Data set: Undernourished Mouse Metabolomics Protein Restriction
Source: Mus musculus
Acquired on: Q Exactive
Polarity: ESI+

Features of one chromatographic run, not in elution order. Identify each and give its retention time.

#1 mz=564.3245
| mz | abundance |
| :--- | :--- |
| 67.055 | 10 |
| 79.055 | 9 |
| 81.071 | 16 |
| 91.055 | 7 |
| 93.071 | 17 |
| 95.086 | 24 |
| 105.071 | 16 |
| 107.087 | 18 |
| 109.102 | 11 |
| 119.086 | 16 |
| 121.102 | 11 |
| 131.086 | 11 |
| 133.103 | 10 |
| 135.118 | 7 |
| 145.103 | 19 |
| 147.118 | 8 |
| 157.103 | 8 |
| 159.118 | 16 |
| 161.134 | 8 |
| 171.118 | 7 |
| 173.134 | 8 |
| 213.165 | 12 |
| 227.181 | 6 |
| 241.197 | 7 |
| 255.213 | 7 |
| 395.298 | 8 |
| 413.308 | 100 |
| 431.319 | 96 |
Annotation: Likely formula C27H46O9S ([M+NH4]+, ion C27H50NO9S+). It comes off at 5.8 min.
Annotated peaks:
67.055 C5H7+
79.055 C6H7+
81.071 C6H9+
91.055 C7H7+
93.071 C7H9+
95.086 C7H11+
105.071 C8H9+
107.087 C8H11+
109.102 C8H13+
119.086 C9H11+
121.102 C9H13+
131.086 C10H11+
133.103 C10H13+
135.118 C10H15+
145.103 C11H13+
147.118 C11H15+
157.103 C12H13+
159.118 C12H15+
161.134 C12H17+
171.118 C13H15+
173.134 C13H17+
213.165 C16H21+
227.181 C17H23+
241.197 C18H25+
255.213 C19H27+
395.298 C24H43O2S+
413.308 C24H45O3S+
431.319 C24H47O4S+

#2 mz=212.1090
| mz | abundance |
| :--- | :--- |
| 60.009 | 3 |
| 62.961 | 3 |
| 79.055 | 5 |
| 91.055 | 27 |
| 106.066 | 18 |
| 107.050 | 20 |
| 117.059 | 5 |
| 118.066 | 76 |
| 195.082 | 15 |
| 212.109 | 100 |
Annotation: Composition C14H14NO+; not identified further. It comes off at 6.8 min.
Annotated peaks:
79.055 C6H7+
91.055 C7H7+
106.066 C7H8N+
107.050 C7H7O+
118.066 C8H8N+ loss of C6H6O
195.082 C14H11O+ loss of NH3
212.109 C14H14NO+ (precursor)

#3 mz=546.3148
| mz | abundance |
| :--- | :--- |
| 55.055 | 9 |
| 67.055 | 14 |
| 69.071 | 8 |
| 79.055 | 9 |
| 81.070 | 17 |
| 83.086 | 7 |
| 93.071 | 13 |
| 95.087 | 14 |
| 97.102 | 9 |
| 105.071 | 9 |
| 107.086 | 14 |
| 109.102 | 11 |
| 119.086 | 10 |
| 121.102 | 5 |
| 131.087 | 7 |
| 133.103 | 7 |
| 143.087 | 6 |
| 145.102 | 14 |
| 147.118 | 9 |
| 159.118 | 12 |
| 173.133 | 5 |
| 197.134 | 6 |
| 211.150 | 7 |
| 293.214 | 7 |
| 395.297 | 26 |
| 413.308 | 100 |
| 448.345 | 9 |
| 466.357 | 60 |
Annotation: Composition C27H48NO8S+; not identified further. Class: Steroids and steroid derivatives. It comes off at 6.5 min.
Annotated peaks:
55.055 C4H7+
67.055 C5H7+
69.071 C5H9+
79.055 C6H7+
81.070 C6H9+
83.086 C6H11+
93.071 C7H9+
95.087 C7H11+
97.102 C7H13+
105.071 C8H9+
107.086 C8H11+
109.102 C8H13+
119.086 C9H11+
121.102 C9H13+
131.087 C10H11+
133.103 C10H13+
143.087 C11H11+
145.102 C11H13+
147.118 C11H15+
159.118 C12H15+
173.133 C13H17+
197.134 C15H17+
211.150 C16H19+
395.297 C24H43O2S+
413.308 C24H45O3S+
448.345 C27H46NO4+ loss of H2O4S
466.357 C27H48NO5+ loss of SO3

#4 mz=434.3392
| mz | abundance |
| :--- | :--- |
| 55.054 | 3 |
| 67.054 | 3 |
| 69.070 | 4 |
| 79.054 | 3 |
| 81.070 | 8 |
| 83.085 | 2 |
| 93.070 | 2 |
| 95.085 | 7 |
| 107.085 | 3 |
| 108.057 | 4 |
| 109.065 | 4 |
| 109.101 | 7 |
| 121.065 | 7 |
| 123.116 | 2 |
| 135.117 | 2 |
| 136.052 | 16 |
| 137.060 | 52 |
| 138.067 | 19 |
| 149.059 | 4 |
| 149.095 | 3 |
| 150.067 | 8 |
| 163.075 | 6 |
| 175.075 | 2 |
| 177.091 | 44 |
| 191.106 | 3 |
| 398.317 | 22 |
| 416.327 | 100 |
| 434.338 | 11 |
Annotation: Formula only (level 4): C25H43N3O3, [M+H]+. It comes off at 8.2 min.
Annotated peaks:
69.070 C5H9+
81.070 C6H9+
95.085 C7H11+
108.057 C5H6N3+
109.065 C7H9O+
109.101 C8H13+
121.065 C8H9O+
136.052 C6H6N3O+
137.060 C8H9O2+
138.067 C6H8N3O+
150.067 C7H8N3O+
398.317 C25H40N3O+ loss of 2 H2O
416.327 C25H42N3O2+ loss of H2O
434.338 C25H44N3O3+ (precursor)

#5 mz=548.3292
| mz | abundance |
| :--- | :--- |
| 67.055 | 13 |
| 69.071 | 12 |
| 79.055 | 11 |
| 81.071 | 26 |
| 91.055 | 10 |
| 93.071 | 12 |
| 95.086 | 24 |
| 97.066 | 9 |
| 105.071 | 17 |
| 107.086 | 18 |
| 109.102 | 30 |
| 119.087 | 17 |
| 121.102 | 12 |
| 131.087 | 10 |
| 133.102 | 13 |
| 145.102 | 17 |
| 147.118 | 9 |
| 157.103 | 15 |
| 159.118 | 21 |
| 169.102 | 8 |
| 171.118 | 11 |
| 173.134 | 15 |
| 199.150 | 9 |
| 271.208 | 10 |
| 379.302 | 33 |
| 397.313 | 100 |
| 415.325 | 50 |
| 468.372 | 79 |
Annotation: Composition C27H50NO8S+; not identified further. It comes off at 5.7 min.
Annotated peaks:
67.055 C5H7+
69.071 C5H9+
79.055 C6H7+
81.071 C6H9+
91.055 C7H7+
93.071 C7H9+
95.086 C7H11+
97.066 C6H9O+
105.071 C8H9+
107.086 C8H11+
109.102 C8H13+
119.087 C9H11+
121.102 C9H13+
131.087 C10H11+
133.102 C10H13+
145.102 C11H13+
147.118 C11H15+
157.103 C12H13+
159.118 C12H15+
169.102 C13H13+
171.118 C13H15+
173.134 C13H17+
199.150 C15H19+
379.302 C24H43OS+
397.313 C24H45O2S+
415.325 C24H47O3S+
468.372 C27H50NO5+ loss of SO3

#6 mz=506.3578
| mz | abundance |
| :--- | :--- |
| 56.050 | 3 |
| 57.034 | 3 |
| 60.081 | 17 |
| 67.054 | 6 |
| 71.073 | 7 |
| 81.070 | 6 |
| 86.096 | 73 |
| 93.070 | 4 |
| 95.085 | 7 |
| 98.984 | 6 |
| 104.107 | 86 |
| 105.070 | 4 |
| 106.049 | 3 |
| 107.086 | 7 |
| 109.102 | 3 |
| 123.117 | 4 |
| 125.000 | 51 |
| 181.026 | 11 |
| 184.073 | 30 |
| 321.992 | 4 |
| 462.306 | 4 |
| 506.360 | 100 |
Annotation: Best ion formula, uncertain: C26H53NO6P+. This ion alone may not settle the call. It comes off at 8.0 min.
Annotated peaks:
60.081 C3H10N+
67.054 C5H7+
81.070 C6H9+
86.096 C5H12N+
93.070 C7H9+
95.085 C7H11+
98.984 H4O4P+
104.107 C5H14NO+
105.070 C8H9+
107.086 C8H11+
123.117 C9H15+
125.000 C2H6O4P+
181.026 C5H10O5P+
184.073 C5H15NO4P+
462.306 C23H45NO6P+ loss of C3H8
506.360 C26H53NO6P+ (precursor)

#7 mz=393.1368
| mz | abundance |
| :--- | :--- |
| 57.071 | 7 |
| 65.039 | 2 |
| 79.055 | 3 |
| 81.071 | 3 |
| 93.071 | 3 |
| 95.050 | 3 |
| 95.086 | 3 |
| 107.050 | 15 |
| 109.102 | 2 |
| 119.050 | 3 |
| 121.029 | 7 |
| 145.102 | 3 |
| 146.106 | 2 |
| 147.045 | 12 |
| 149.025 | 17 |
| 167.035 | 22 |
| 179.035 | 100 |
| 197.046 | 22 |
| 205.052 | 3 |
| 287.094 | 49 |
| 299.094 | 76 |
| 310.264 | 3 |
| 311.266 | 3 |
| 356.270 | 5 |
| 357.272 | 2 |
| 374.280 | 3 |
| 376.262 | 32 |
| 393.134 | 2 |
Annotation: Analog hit: 2',4'-dihydroxy-3'-(2-hydroxy benzyl)-6'-methoxy chalcone | COc1cc(O)c(Cc2ccccc2O)c(O)c1C(=O)C=Cc1ccccc1 | [M+H]+ | delta +15.9949 | +O. (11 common, 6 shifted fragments) That gives C23H20O6 ([M+H]+). Suggests an extra oxygen (hydroxylated or oxidized form). The scaffold is a hypothesis. It comes off at 6.6 min.
Annotated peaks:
65.039 C5H5+
79.055 C6H7+
95.050 C6H7O+
107.050 C7H7O+
119.050 C8H7O+
121.029 C7H5O2+
147.045 C9H7O2+
149.025 C8H5O3+
167.035 C8H7O4+
179.035 C9H7O4+
197.046 C9H9O5+
287.094 C16H15O5+
299.094 C17H15O5+ loss of C6H6O
393.134 C23H21O6+ (precursor)

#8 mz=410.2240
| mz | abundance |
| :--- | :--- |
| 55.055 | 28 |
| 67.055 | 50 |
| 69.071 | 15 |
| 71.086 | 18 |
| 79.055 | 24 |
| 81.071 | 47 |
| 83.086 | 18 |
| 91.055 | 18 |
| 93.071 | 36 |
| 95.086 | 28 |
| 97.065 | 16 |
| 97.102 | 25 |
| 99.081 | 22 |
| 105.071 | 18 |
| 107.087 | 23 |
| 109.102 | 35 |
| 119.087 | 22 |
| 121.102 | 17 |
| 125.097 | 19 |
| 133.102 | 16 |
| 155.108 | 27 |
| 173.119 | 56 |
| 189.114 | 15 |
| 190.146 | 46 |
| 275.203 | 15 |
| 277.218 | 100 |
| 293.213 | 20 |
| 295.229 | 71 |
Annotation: Composition C18H36NO7S+; not identified further. It comes off at 5.4 min.
Annotated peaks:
55.055 C4H7+
67.055 C5H7+
69.071 C5H9+
71.086 C5H11+
79.055 C6H7+
81.071 C6H9+
83.086 C6H11+
91.055 C7H7+
93.071 C7H9+
95.086 C7H11+
97.065 C6H9O+
97.102 C7H13+
99.081 C6H11O+
105.071 C8H9+
107.087 C8H11+
109.102 C8H13+
119.087 C9H11+
121.102 C9H13+
125.097 C8H13O+
133.102 C10H13+
155.108 C9H15O2+
173.119 C9H17O3+
189.114 C9H17O4+
190.146 C9H20NO3+
277.218 C15H33O2S+

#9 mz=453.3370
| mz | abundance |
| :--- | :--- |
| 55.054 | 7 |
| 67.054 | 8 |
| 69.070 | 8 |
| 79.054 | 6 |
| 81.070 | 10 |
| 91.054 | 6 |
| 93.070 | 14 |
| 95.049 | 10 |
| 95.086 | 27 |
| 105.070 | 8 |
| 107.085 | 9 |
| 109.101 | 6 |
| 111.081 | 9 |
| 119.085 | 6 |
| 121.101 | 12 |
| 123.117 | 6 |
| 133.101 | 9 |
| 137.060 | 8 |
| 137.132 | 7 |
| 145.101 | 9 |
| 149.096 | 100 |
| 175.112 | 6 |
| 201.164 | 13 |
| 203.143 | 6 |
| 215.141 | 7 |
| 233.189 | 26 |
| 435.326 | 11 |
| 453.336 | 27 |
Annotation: Composition C30H45O3+; not identified further. It comes off at 8.1 min.
Annotated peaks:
55.054 C4H7+
67.054 C5H7+
69.070 C5H9+
79.054 C6H7+
81.070 C6H9+
91.054 C7H7+
93.070 C7H9+
95.049 C6H7O+
95.086 C7H11+
105.070 C8H9+
107.085 C8H11+
109.101 C8H13+
111.081 C7H11O+
119.085 C9H11+
121.101 C9H13+
123.117 C9H15+
133.101 C10H13+
137.060 C8H9O2+
137.132 C10H17+
145.101 C11H13+
149.096 C10H13O+
175.112 C12H15O+
201.164 C15H21+
203.143 C14H19O+
233.189 C16H25O+
435.326 C30H43O2+ loss of H2O
453.336 C30H45O3+ (precursor)

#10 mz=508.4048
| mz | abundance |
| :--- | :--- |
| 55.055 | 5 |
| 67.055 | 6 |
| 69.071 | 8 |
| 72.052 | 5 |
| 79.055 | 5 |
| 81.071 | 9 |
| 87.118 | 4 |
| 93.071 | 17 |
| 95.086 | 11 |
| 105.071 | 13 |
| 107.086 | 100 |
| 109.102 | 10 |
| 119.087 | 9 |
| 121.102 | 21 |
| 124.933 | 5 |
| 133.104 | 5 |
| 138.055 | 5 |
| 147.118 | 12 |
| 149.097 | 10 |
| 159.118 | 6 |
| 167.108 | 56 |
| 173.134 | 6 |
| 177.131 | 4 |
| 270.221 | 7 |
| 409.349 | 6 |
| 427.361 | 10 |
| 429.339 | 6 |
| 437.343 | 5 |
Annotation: Likely formula C30H50O5 ([M+NH4]+, ion C30H54NO5+). It comes off at 7.3 min.
Annotated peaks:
55.055 C4H7+
67.055 C5H7+
69.071 C5H9+
79.055 C6H7+
81.071 C6H9+
87.118 C6H15+
93.071 C7H9+
95.086 C7H11+
105.071 C8H9+
107.086 C8H11+
109.102 C8H13+
119.087 C9H11+
121.102 C9H13+
133.104 C10H13+
147.118 C11H15+
149.097 C10H13O+
159.118 C12H15+
167.108 C10H15O2+
173.134 C13H17+
409.349 C29H45O+ loss of CH9NO4
427.361 C29H47O2+ loss of CH7NO3
429.339 C28H45O3+ loss of C2H9NO2
437.343 C30H45O2+ loss of H9NO3

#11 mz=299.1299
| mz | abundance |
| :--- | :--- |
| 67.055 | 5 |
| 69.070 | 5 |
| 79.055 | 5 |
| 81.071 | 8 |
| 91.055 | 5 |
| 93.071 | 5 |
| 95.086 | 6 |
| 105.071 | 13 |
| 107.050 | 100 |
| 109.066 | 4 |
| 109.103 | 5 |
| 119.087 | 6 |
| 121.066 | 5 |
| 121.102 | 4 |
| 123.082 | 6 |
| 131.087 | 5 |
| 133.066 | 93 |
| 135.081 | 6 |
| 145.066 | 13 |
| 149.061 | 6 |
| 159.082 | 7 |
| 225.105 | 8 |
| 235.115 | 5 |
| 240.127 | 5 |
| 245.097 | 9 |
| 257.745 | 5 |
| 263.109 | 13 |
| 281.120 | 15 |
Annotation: Likely formula C18H18O4 ([M+H]+, ion C18H19O4+). It comes off at 5.4 min.
Annotated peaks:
67.055 C5H7+
69.070 C5H9+
79.055 C6H7+
81.071 C6H9+
91.055 C7H7+
93.071 C7H9+
95.086 C7H11+
105.071 C8H9+
107.050 C7H7O+
109.066 C7H9O+
109.103 C8H13+
119.087 C9H11+
121.066 C8H9O+
121.102 C9H13+
123.082 C8H11O+
131.087 C10H11+
133.066 C9H9O+
135.081 C9H11O+
145.066 C10H9O+
149.061 C9H9O2+
159.082 C11H11O+
235.115 C17H15O+ loss of CH2O2 + H2O
245.097 C18H13O+ loss of 3 H2O
263.109 C18H15O2+ loss of 2 H2O
281.120 C18H17O3+ loss of H2O

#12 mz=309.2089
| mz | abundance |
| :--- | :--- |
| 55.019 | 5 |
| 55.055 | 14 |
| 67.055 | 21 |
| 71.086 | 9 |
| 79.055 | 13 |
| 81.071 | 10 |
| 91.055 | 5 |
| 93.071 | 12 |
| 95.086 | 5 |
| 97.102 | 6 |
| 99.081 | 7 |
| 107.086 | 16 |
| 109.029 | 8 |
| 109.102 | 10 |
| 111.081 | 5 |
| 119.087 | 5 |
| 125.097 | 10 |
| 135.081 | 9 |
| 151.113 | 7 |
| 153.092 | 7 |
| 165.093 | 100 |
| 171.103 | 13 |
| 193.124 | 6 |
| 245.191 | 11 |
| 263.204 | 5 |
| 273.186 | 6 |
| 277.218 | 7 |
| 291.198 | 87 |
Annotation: Composition C18H29O4+; not identified further. This ion alone may not settle the call. It comes off at 7.4 min.
Annotated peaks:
55.019 C3H3O+
55.055 C4H7+
67.055 C5H7+
71.086 C5H11+
79.055 C6H7+
81.071 C6H9+
91.055 C7H7+
93.071 C7H9+
95.086 C7H11+
97.102 C7H13+
99.081 C6H11O+
107.086 C8H11+
109.029 C6H5O2+
109.102 C8H13+
111.081 C7H11O+
119.087 C9H11+
125.097 C8H13O+
135.081 C9H11O+
151.113 C10H15O+
153.092 C9H13O2+
165.093 C10H13O2+
171.103 C9H15O3+
193.124 C12H17O2+
245.191 C17H25O+ loss of CH2O2 + H2O
263.204 C17H27O2+ loss of CH2O2
273.186 C18H25O2+ loss of 2 H2O
291.198 C18H27O3+ loss of H2O

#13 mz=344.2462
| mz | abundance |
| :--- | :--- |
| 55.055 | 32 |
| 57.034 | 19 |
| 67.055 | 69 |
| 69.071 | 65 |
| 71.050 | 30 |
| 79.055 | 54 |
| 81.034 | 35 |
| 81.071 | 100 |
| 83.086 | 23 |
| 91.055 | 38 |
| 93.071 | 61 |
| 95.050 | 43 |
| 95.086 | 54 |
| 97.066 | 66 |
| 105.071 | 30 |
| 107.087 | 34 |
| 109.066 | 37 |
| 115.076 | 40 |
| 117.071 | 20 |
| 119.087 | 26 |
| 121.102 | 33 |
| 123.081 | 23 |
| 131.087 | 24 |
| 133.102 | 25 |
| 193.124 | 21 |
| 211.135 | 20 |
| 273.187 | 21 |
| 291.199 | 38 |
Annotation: Likely formula C18H30O5 ([M+NH4]+, ion C18H34NO5+). It comes off at 5.9 min.
Annotated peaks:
55.055 C4H7+
57.034 C3H5O+
67.055 C5H7+
69.071 C5H9+
71.050 C4H7O+
79.055 C6H7+
81.034 C5H5O+
81.071 C6H9+
83.086 C6H11+
91.055 C7H7+
93.071 C7H9+
95.050 C6H7O+
95.086 C7H11+
97.066 C6H9O+
105.071 C8H9+
107.087 C8H11+
109.066 C7H9O+
115.076 C6H11O2+
117.071 C9H9+
119.087 C9H11+
121.102 C9H13+
123.081 C8H11O+
131.087 C10H11+
133.102 C10H13+
211.135 C12H19O3+
273.187 C18H25O2+ loss of H9NO3
291.199 C18H27O3+ loss of 2 H2O + NH3

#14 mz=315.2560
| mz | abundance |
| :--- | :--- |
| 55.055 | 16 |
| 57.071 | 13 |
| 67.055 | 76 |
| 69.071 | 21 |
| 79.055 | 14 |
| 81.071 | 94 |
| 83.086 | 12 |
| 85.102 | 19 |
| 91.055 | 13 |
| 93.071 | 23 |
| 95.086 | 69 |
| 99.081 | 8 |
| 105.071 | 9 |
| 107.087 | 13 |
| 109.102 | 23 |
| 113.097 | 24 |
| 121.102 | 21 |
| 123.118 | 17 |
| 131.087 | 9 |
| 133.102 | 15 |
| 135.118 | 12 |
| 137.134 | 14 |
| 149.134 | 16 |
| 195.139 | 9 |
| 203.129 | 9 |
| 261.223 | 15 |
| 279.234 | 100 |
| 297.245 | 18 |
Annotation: Composition C18H35O4+; not identified further. This ion alone may not settle the call. It comes off at 5.9 min.
Annotated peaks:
55.055 C4H7+
57.071 C4H9+
67.055 C5H7+
69.071 C5H9+
79.055 C6H7+
81.071 C6H9+
83.086 C6H11+
85.102 C6H13+
91.055 C7H7+
93.071 C7H9+
95.086 C7H11+
99.081 C6H11O+
105.071 C8H9+
107.087 C8H11+
109.102 C8H13+
113.097 C7H13O+
121.102 C9H13+
123.118 C9H15+
131.087 C10H11+
133.102 C10H13+
135.118 C10H15+
137.134 C10H17+
149.134 C11H17+
203.129 C10H19O4+
261.223 C18H29O+ loss of 3 H2O
279.234 C18H31O2+ loss of 2 H2O
297.245 C18H33O3+ loss of H2O

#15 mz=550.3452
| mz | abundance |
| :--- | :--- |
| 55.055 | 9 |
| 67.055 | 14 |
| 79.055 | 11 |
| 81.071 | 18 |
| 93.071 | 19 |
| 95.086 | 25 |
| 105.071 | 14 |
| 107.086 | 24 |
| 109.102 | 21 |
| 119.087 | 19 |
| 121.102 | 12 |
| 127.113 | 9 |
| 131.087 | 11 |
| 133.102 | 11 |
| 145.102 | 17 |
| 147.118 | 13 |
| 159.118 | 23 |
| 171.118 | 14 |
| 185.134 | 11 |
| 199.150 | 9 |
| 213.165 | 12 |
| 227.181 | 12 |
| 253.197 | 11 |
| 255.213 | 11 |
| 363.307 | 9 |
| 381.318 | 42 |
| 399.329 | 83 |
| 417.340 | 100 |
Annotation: Likely formula C27H48O8S ([M+NH4]+, ion C27H52NO8S+). Class: Steroids and steroid derivatives. It comes off at 5.8 min.
Ranked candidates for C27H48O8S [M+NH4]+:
CC(CCCC(C)(O)COS(=O)(=O)O)C1CCC2C3C(O)CC4CC(O)CCC4(C)C3CC(O)C12C, p=14%
5b-Cyprinol sulfate, CC(CCCC(CO)COS(=O)(=O)O)C1CCC2C3C(O)CC4CC(O)CCC4(C)C3CC(O)C12C, p=6%
CC(CO)C(CCC(C)C1CCC2C3C(O)CC4CC(O)CCC4(C)C3CC(O)C12C)OS(=O)(=O)O (in silico), p=3%
something else, p=77%
Annotated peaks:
55.055 C4H7+
67.055 C5H7+
79.055 C6H7+
81.071 C6H9+
93.071 C7H9+
95.086 C7H11+
105.071 C8H9+
107.086 C8H11+
109.102 C8H13+
119.087 C9H11+
121.102 C9H13+
127.113 C8H15O+
131.087 C10H11+
133.102 C10H13+
145.102 C11H13+
147.118 C11H15+
159.118 C12H15+
171.118 C13H15+
185.134 C14H17+
199.150 C15H19+
213.165 C16H21+
227.181 C17H23+
253.197 C19H25+
255.213 C19H27+
363.307 C24H43S+
381.318 C24H45OS+
399.329 C24H47O2S+
417.340 C24H49O3S+

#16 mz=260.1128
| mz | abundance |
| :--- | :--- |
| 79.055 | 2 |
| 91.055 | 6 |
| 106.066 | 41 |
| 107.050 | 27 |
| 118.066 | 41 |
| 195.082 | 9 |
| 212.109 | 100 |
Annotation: Likely formula C15H17NOS ([M+H]+, ion C15H18NOS+). It comes off at 6.7 min.
Ranked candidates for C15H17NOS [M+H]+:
CSCc1ccccc1NCc1ccccc1O (in silico), p=20%
something else, p=80%
Annotated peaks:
91.055 C7H7+
106.066 C7H8N+
107.050 C7H7O+
118.066 C8H8N+
195.082 C14H11O+ loss of CH7NS
212.109 C14H14NO+ loss of CH4S

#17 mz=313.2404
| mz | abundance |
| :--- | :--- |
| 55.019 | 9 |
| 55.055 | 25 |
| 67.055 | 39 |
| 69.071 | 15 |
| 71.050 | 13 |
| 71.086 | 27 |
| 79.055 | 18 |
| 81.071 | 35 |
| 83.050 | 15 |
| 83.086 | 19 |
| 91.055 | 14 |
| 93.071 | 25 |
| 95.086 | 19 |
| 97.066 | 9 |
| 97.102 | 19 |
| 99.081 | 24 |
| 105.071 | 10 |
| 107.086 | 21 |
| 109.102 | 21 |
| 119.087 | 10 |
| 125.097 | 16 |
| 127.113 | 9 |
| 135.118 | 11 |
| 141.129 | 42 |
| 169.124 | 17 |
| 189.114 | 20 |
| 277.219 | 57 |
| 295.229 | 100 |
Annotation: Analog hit: FA 18:1;O2 | [M+H-H2O]+ | delta +15.9949 | +O. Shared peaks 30, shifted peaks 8. That gives C18H33O4+. The link is tentative. It comes off at 6.0 min.
Annotated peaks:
55.055 C4H7+
67.055 C5H7+
69.071 C5H9+
71.050 C4H7O+
71.086 C5H11+
79.055 C6H7+
81.071 C6H9+
83.050 C5H7O+
83.086 C6H11+
91.055 C7H7+
93.071 C7H9+
95.086 C7H11+
97.066 C6H9O+
97.102 C7H13+
99.081 C6H11O+
105.071 C8H9+
107.086 C8H11+
109.102 C8H13+
119.087 C9H11+
125.097 C8H13O+
127.113 C8H15O+
135.118 C10H15+
169.124 C10H17O2+
189.114 C9H17O4+
277.219 C18H29O2+ loss of 2 H2O
295.229 C18H31O3+ loss of H2O
